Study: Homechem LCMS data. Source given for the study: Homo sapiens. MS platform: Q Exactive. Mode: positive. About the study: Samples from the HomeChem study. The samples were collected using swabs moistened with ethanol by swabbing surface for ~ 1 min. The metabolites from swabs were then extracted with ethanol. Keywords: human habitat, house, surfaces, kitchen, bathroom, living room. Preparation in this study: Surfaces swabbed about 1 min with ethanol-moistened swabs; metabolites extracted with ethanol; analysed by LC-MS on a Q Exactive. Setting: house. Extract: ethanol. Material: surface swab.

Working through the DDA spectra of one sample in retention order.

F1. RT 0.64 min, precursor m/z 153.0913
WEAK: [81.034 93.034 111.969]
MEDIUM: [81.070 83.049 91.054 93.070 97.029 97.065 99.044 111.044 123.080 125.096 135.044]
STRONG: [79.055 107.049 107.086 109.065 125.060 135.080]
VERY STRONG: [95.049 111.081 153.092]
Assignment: Composition C9H13O2+; not identified further.
Peak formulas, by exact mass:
153.092 = C9H13O2+ (precursor)
135.080 = C9H11O+ (H2O lost)
125.096 = C8H13O+ (CO lost)
125.060 = C7H9O2+ (C2H4 lost)
123.080 = C8H11O+ (CH2O lost)
111.081 = C7H11O+ (C2H2O lost)
111.044 = C6H7O2+ (C3H6 lost)
109.065 = C7H9O+ (C2H4O lost)
107.086 = C8H11+ (CH2O2 lost)
107.049 = C7H7O+ (C2H6O lost)
99.044 = C5H7O2+ (C4H6 lost)
97.065 = C6H9O+ (C3H4O lost)
97.029 = C5H5O2+ (C4H8 lost)
95.049 = C6H7O+ (C3H6O lost)
93.070 = C7H9+ (C2H4O2 lost)
93.034 = C6H5O+ (C3H8O lost)
91.054 = C7H7+ (C2H6O2 lost)
83.049 = C5H7O+ (C4H6O lost)
81.070 = C6H9+ (C3H4O2 lost)
81.034 = C5H5O+ (C4H8O lost)
79.055 = C6H7+ (C3H6O2 lost)

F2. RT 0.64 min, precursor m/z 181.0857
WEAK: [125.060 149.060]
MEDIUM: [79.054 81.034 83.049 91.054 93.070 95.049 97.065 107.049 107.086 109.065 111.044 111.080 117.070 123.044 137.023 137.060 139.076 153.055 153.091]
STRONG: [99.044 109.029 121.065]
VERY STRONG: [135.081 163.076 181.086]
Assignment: Composition C10H13O3+; not identified further.
Peak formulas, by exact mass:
181.086 = C10H13O3+ (precursor)
163.076 = C10H11O2+ (H2O lost)
153.091 = C9H13O2+ (CO lost)
153.055 = C8H9O3+ (C2H4 lost)
149.060 = C9H9O2+ (CH4O lost)
139.076 = C8H11O2+ (C2H2O lost)
137.060 = C8H9O2+ (C2H4O lost)
137.023 = C7H5O3+ (C3H8 lost)
135.081 = C9H11O+ (CH2O2 lost)
125.060 = C7H9O2+ (C3H4O lost)
123.044 = C7H7O2+ (C3H6O lost)
121.065 = C8H9O+ (C2H4O2 lost)
117.070 = C9H9+ (CH2O2 + H2O lost)
111.080 = C7H11O+ (C3H2O2 lost)
111.044 = C6H7O2+ (C4H6O lost)
109.065 = C7H9O+ (C3H4O2 lost)
109.029 = C6H5O2+ (C4H8O lost)
107.086 = C8H11+ (C2H2O3 lost)
107.049 = C7H7O+ (C3H6O2 lost)
99.044 = C5H7O2+ (C5H6O lost)
97.065 = C6H9O+ (C4H4O2 lost)
95.049 = C6H7O+ (C4H6O2 lost)
93.070 = C7H9+ (C3H4O3 lost)
91.054 = C7H7+ (C3H6O3 lost)
83.049 = C5H7O+ (C5H6O2 lost)
81.034 = C5H5O+ (C5H8O2 lost)
79.054 = C6H7+ (C4H6O3 lost)

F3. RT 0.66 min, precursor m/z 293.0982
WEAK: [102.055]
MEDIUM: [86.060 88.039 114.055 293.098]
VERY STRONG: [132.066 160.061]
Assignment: EDTA, C10H16N2O8, [M+H]+, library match (level 2). SMILES C(C(=O)O)N(CCN(CC(=O)O)CC(=O)O)CC(=O)O.
Peak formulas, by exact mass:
293.098 = C10H17N2O8+ (precursor)
160.061 = C6H10NO4+ (C4H7NO4 lost)
132.066 = C5H10NO3+ (C5H7NO5 lost)
114.055 = C5H8NO2+ (C5H9NO6 lost)
102.055 = C4H8NO2+ (C6H9NO6 lost)
88.039 = C3H6NO2+
86.060 = C4H8NO+

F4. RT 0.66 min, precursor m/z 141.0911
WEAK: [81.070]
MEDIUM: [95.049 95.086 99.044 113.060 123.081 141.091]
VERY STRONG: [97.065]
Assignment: Composition C8H13O2+; not identified further.
Peak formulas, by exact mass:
141.091 = C8H13O2+ (precursor)
123.081 = C8H11O+ (H2O lost)
113.060 = C6H9O2+ (C2H4 lost)
99.044 = C5H7O2+ (C3H6 lost)
97.065 = C6H9O+ (C2H4O lost)
95.086 = C7H11+ (CH2O2 lost)
95.049 = C6H7O+ (C2H6O lost)
81.070 = C6H9+ (C2H4O2 lost)

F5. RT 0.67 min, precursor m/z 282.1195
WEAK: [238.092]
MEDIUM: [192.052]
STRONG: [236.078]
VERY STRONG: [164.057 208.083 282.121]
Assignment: Ion C11H16N5O4+, likely [M+H]+ of C11H15N5O4; structure open.
Peak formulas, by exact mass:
282.121 = C11H16N5O4+ (precursor)
236.078 = C9H10N5O3+ (C2H6O lost)
208.083 = C8H10N5O2+ (C3H6O2 lost)
192.052 = C7H6N5O2+ (C4H10O2 lost)
164.057 = C6H6N5O+ (C5H10O3 lost)

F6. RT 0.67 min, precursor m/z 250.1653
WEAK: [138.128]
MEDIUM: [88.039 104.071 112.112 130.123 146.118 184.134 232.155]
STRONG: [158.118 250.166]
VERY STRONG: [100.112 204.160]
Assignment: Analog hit: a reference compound | CC(C)CC(NCC(O)C(O)CO)C(=O)O | [M+H]+ | delta +14.0157 | +CH2. Formula C11H23NO5, [M+H]+. Treat the relationship as a lead only.
Peak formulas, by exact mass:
250.166 = C11H24NO5+ (precursor)
232.155 = C11H22NO4+ (H2O lost)
204.160 = C10H22NO3+ (CH2O2 lost)
158.118 = C8H16NO2+ (C3H8O3 lost)
146.118 = C7H16NO2+ (C4H8O3 lost)
112.112 = C7H14N+ (C4H10O5 lost)
104.071 = C4H10NO2+ (C7H14O3 lost)
100.112 = C6H14N+ (C5H10O5 lost)
88.039 = C3H6NO2+ (C8H18O3 lost)

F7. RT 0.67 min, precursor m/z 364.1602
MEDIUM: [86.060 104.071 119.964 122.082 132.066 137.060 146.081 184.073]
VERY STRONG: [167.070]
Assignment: Ion formula probably C15H26NO9+.
Peak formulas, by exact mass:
167.070 = C9H11O3+ (C6H15NO6 lost)
137.060 = C8H9O2+

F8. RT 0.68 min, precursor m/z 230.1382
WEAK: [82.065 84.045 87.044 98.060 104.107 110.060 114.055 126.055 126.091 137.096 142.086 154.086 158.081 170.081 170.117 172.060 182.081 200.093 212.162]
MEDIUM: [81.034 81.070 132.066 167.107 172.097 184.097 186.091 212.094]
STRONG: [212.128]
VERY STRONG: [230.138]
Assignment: Ion formula probably C11H20NO4+.
Peak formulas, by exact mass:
230.138 = C11H20NO4+ (precursor)
212.128 = C11H18NO3+ (H2O lost)
200.093 = C9H14NO4+ (C2H6 lost)
184.097 = C9H14NO3+ (C2H6O lost)
182.081 = C9H12NO3+ (C2H8O lost)
172.097 = C8H14NO3+ (C3H6O lost)
172.060 = C7H10NO4+ (C4H10 lost)
170.117 = C9H16NO2+ (C2H4O2 lost)
170.081 = C8H12NO3+ (C3H8O lost)
167.107 = C10H15O2+ (CH5NO2 lost)
158.081 = C7H12NO3+ (C4H8O lost)
154.086 = C8H12NO2+ (C3H8O2 lost)
142.086 = C7H12NO2+ (C4H8O2 lost)
137.096 = C9H13O+ (C2H7NO3 lost)
132.066 = C5H10NO3+ (C6H10O lost)
126.091 = C7H12NO+ (C4H8O3 lost)
126.055 = C6H8NO2+ (C5H12O2 lost)
114.055 = C5H8NO2+ (C6H12O2 lost)
110.060 = C6H8NO+ (C5H12O3 lost)
104.107 = C5H14NO+ (C6H6O3 lost)
98.060 = C5H8NO+ (C6H12O3 lost)
87.044 = C4H7O2+ (C7H13NO2 lost)
84.045 = C4H6NO+ (C7H14O3 lost)
82.065 = C5H8N+ (C6H12O4 lost)
81.070 = C6H9+ (C5H11NO4 lost)
81.034 = C5H5O+ (C6H15NO3 lost)

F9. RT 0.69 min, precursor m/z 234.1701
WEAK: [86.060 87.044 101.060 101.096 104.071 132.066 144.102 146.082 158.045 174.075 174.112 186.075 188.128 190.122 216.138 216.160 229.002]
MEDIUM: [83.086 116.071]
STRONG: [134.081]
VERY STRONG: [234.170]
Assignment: Composition C11H24NO4+; not identified further.
Peak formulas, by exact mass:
234.170 = C11H24NO4+ (precursor)
216.160 = C11H22NO3+ (H2O lost)
188.128 = C9H18NO3+ (C2H6O lost)
174.112 = C8H16NO3+ (C3H8O lost)
146.082 = C6H12NO3+ (C5H12O lost)
144.102 = C7H14NO2+ (C4H10O2 lost)
134.081 = C5H12NO3+ (C6H12O lost)
132.066 = C5H10NO3+ (C6H14O lost)
116.071 = C5H10NO2+ (C6H14O2 lost)
104.071 = C4H10NO2+ (C7H14O2 lost)
101.096 = C6H13O+ (C5H11NO3 lost)
101.060 = C5H9O2+ (C6H15NO2 lost)
87.044 = C4H7O2+ (C7H17NO2 lost)
86.060 = C4H8NO+ (C7H16O3 lost)
83.086 = C6H11+ (C5H13NO4 lost)

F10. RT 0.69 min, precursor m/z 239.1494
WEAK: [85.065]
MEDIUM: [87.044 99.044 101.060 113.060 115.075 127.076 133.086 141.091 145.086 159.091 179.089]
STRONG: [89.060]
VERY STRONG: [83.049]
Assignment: Unknown.

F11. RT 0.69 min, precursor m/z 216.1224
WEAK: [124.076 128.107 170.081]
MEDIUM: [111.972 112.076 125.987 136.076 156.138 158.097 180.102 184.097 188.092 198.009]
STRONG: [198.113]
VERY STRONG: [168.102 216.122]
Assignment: Composition C10H18NO4+; not identified further.
Peak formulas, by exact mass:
216.122 = C10H18NO4+ (precursor)
198.113 = C10H16NO3+ (H2O lost)
188.092 = C8H14NO4+ (C2H4 lost)
184.097 = C9H14NO3+ (CH4O lost)
180.102 = C10H14NO2+ (2 H2O lost)
170.081 = C8H12NO3+ (C2H6O lost)
168.102 = C9H14NO2+ (CH4O2 lost)
136.076 = C8H10NO+ (C2H8O3 lost)
128.107 = C7H14NO+ (C3H4O3 lost)
124.076 = C7H10NO+ (C3H8O3 lost)
112.076 = C6H10NO+ (C4H8O3 lost)

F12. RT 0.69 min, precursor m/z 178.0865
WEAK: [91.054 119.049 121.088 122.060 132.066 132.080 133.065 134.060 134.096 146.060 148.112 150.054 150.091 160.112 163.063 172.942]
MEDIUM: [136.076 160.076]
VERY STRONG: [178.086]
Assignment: Ion C10H12NO2+, likely [M+H]+ of C10H11NO2; structure open.
Peak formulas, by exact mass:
178.086 = C10H12NO2+ (precursor)
163.063 = C9H9NO2+•
160.076 = C10H10NO+ (H2O lost)
150.091 = C9H12NO+ (CO lost)
150.054 = C8H8NO2+ (C2H4 lost)
146.060 = C9H8NO+ (CH4O lost)
136.076 = C8H10NO+ (C2H2O lost)
134.096 = C9H12N+ (CO2 lost)
134.060 = C8H8NO+ (C2H4O lost)
133.065 = C9H9O+ (CH3NO lost)
132.080 = C9H10N+ (CH2O2 lost)
122.060 = C7H8NO+ (C3H4O lost)
119.049 = C8H7O+ (C2H5NO lost)
91.054 = C7H7+ (C3H5NO2 lost)
Possible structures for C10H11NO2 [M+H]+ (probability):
5-Hydroxytryptophol, OCCc1c[nH]c2ccc(O)cc12: 14%
not listed: 86%

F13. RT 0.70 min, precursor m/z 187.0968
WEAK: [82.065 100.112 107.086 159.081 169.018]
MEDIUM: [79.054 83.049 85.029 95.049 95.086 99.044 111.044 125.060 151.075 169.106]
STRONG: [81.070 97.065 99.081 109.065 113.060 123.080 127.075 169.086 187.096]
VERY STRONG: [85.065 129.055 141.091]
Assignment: Composition C9H15O4+; not identified further. May be an in-source fragment.
Peak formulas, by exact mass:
187.096 = C9H15O4+ (precursor)
169.086 = C9H13O3+ (H2O lost)
151.075 = C9H11O2+ (2 H2O lost)
141.091 = C8H13O2+ (CH2O2 lost)
129.055 = C6H9O3+ (C3H6O lost)
127.075 = C7H11O2+ (C2H4O2 lost)
125.060 = C7H9O2+ (C2H6O2 lost)
123.080 = C8H11O+ (CH2O2 + H2O lost)
113.060 = C6H9O2+ (C3H6O2 lost)
111.044 = C6H7O2+ (C3H8O2 lost)
109.065 = C7H9O+ (C2H6O3 lost)
107.086 = C8H11+ (CH4O4 lost)
99.081 = C6H11O+ (C3H4O3 lost)
99.044 = C5H7O2+ (C4H8O2 lost)
97.065 = C6H9O+ (C3H6O3 lost)
95.086 = C7H11+ (C2H4O4 lost)
95.049 = C6H7O+ (C3H8O3 lost)
85.065 = C5H9O+ (C4H6O3 lost)
85.029 = C4H5O2+ (C5H10O2 lost)
83.049 = C5H7O+ (C4H8O3 lost)
81.070 = C6H9+ (C3H6O4 lost)
79.054 = C6H7+ (C3H8O4 lost)

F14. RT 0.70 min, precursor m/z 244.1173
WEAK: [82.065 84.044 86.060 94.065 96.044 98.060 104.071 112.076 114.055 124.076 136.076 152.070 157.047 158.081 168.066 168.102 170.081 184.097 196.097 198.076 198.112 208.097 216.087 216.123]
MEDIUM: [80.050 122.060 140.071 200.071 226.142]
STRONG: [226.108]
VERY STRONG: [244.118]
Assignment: Composition C11H18NO5+; not identified further.
Peak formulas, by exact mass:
244.118 = C11H18NO5+ (precursor)
226.108 = C11H16NO4+ (H2O lost)
216.123 = C10H18NO4+ (CO lost)
216.087 = C9H14NO5+ (C2H4 lost)
208.097 = C11H14NO3+ (2 H2O lost)
198.112 = C10H16NO3+ (CH2O2 lost)
198.076 = C9H12NO4+ (C2H6O lost)
196.097 = C10H14NO3+ (CH4O2 lost)
184.097 = C9H14NO3+ (C2H4O2 lost)
170.081 = C8H12NO3+ (C3H6O2 lost)
168.102 = C9H14NO2+ (C2H4O3 lost)
168.066 = C8H10NO3+ (C3H8O2 lost)
158.081 = C7H12NO3+ (C4H6O2 lost)
152.070 = C8H10NO2+ (C3H8O3 lost)
140.071 = C7H10NO2+ (C4H8O3 lost)
136.076 = C8H10NO+ (C3H8O4 lost)
124.076 = C7H10NO+ (C4H8O4 lost)
122.060 = C7H8NO+ (C4H10O4 lost)
114.055 = C5H8NO2+ (C6H10O3 lost)
112.076 = C6H10NO+ (C5H8O4 lost)
104.071 = C4H10NO2+ (C7H8O3 lost)
98.060 = C5H8NO+ (C6H10O4 lost)
96.044 = C5H6NO+ (C6H12O4 lost)
94.065 = C6H8N+ (C5H10O5 lost)
86.060 = C4H8NO+ (C7H10O4 lost)
84.044 = C4H6NO+ (C7H12O4 lost)
82.065 = C5H8N+ (C6H10O5 lost)
80.050 = C5H6N+ (C6H12O5 lost)

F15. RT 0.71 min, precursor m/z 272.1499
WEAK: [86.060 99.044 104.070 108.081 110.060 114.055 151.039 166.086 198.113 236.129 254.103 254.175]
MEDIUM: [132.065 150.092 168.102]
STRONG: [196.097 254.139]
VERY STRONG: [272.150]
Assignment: Ion C13H22NO5+, likely [M+H]+ of C13H21NO5; structure open.
Peak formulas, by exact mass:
272.150 = C13H22NO5+ (precursor)
254.139 = C13H20NO4+ (H2O lost)
236.129 = C13H18NO3+ (2 H2O lost)
198.113 = C10H16NO3+ (C3H6O2 lost)
196.097 = C10H14NO3+ (C3H8O2 lost)
168.102 = C9H14NO2+ (C4H8O3 lost)
166.086 = C9H12NO2+ (C4H10O3 lost)
150.092 = C9H12NO+ (C4H10O4 lost)
132.065 = C5H10NO3+ (C8H12O2 lost)
114.055 = C5H8NO2+ (C8H14O3 lost)
110.060 = C6H8NO+ (C7H14O4 lost)
108.081 = C7H10N+ (C6H12O5 lost)
104.070 = C4H10NO2+ (C9H12O3 lost)
99.044 = C5H7O2+ (C8H15NO3 lost)
86.060 = C4H8NO+ (C9H14O4 lost)

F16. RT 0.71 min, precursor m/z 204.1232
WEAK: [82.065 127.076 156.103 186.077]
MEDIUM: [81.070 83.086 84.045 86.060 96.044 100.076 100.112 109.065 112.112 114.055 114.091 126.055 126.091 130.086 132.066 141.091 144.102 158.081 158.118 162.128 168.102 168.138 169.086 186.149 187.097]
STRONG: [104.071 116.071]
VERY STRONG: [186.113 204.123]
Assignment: Composition C9H18NO4+; not identified further.
Peak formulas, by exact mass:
204.123 = C9H18NO4+ (precursor)
187.097 = C9H15O4+ (NH3 lost)
186.113 = C9H16NO3+ (H2O lost)
169.086 = C9H13O3+ (H2O + NH3 lost)
168.102 = C9H14NO2+ (2 H2O lost)
158.118 = C8H16NO2+ (CH2O2 lost)
158.081 = C7H12NO3+ (C2H6O lost)
156.103 = C8H14NO2+ (CH4O2 lost)
144.102 = C7H14NO2+ (C2H4O2 lost)
141.091 = C8H13O2+ (CH5NO2 lost)
132.066 = C5H10NO3+ (C4H8O lost)
130.086 = C6H12NO2+ (C3H6O2 lost)
127.076 = C7H11O2+ (C2H7NO2 lost)
126.091 = C7H12NO+ (C2H6O3 lost)
126.055 = C6H8NO2+ (C3H10O2 lost)
116.071 = C5H10NO2+ (C4H8O2 lost)
114.091 = C6H12NO+ (C3H6O3 lost)
114.055 = C5H8NO2+ (C4H10O2 lost)
112.112 = C7H14N+ (C2H4O4 lost)
109.065 = C7H9O+ (C2H9NO3 lost)
104.071 = C4H10NO2+ (C5H8O2 lost)
100.112 = C6H14N+ (C3H4O4 lost)
100.076 = C5H10NO+ (C4H8O3 lost)
96.044 = C5H6NO+ (C4H12O3 lost)
86.060 = C4H8NO+ (C5H10O3 lost)
84.045 = C4H6NO+ (C5H12O3 lost)
83.086 = C6H11+ (C3H7NO4 lost)
82.065 = C5H8N+ (C4H10O4 lost)
81.070 = C6H9+ (C3H9NO4 lost)

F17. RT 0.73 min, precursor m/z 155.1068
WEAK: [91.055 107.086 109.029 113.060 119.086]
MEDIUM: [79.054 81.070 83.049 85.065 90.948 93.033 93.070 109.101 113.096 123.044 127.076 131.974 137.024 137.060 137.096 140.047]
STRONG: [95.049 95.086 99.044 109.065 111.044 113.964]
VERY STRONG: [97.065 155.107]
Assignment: Composition C9H15O2+; not identified further.
Peak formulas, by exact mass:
155.107 = C9H15O2+ (precursor)
137.096 = C9H13O+ (H2O lost)
127.076 = C7H11O2+ (C2H4 lost)
119.086 = C9H11+ (2 H2O lost)
113.096 = C7H13O+ (C2H2O lost)
113.060 = C6H9O2+ (C3H6 lost)
111.044 = C6H7O2+ (C3H8 lost)
109.101 = C8H13+ (CH2O2 lost)
109.065 = C7H9O+ (C2H6O lost)
107.086 = C8H11+ (CH4O2 lost)
99.044 = C5H7O2+ (C4H8 lost)
97.065 = C6H9O+ (C3H6O lost)
95.086 = C7H11+ (C2H4O2 lost)
95.049 = C6H7O+ (C3H8O lost)
93.070 = C7H9+ (C2H6O2 lost)
93.033 = C6H5O+ (C3H10O lost)
91.055 = C7H7+ (C2H8O2 lost)
85.065 = C5H9O+ (C4H6O lost)
83.049 = C5H7O+ (C4H8O lost)
81.070 = C6H9+ (C3H6O2 lost)
79.054 = C6H7+ (C3H8O2 lost)

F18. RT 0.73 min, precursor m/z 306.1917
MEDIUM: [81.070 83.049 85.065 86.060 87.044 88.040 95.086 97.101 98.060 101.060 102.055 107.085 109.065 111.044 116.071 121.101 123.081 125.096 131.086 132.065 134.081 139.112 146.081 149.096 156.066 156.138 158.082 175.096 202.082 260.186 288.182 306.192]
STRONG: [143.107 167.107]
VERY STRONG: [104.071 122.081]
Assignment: Ion C14H28NO6+, likely [M+H]+ of C14H27NO6; structure open.
Peak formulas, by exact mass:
306.192 = C14H28NO6+ (precursor)
288.182 = C14H26NO5+ (H2O lost)
260.186 = C13H26NO4+ (CH2O2 lost)
175.096 = C8H15O4+ (C6H13NO2 lost)
167.107 = C10H15O2+ (C4H13NO4 lost)
158.082 = C7H12NO3+ (C7H16O3 lost)
156.138 = C9H18NO+ (C5H10O5 lost)
156.066 = C7H10NO3+ (C7H18O3 lost)
149.096 = C10H13O+ (C4H15NO5 lost)
146.081 = C6H12NO3+ (C8H16O3 lost)
143.107 = C8H15O2+ (C6H13NO4 lost)
139.112 = C9H15O+ (C5H13NO5 lost)
134.081 = C5H12NO3+ (C9H16O3 lost)
132.065 = C5H10NO3+ (C9H18O3 lost)
131.086 = C10H11+ (C4H17NO6 lost)
125.096 = C8H13O+ (C6H15NO5 lost)
123.081 = C8H11O+ (C6H17NO5 lost)
122.081 = C4H12NO3+ (C10H16O3 lost)
121.101 = C9H13+ (C5H15NO6 lost)
116.071 = C5H10NO2+ (C9H18O4 lost)
111.044 = C6H7O2+ (C8H21NO4 lost)
109.065 = C7H9O+ (C7H19NO5 lost)
107.085 = C8H11+ (C6H17NO6 lost)
104.071 = C4H10NO2+
102.055 = C4H8NO2+
101.060 = C5H9O2+
98.060 = C5H8NO+
97.101 = C7H13+
95.086 = C7H11+
88.040 = C3H6NO2+
87.044 = C4H7O2+
86.060 = C4H8NO+
85.065 = C5H9O+
83.049 = C5H7O+
81.070 = C6H9+
Possible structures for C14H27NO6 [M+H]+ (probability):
O=C(O)CCCCCCCCC(=O)NC(CO)(CO)CO (in silico): 7%
10-[bis(2-hydroxyethyl)amino]oxy-10-oxodecanoic acid, O=C(O)CCCCCCCCC(=O)ON(CCO)CCO: 5%
not listed: 88%
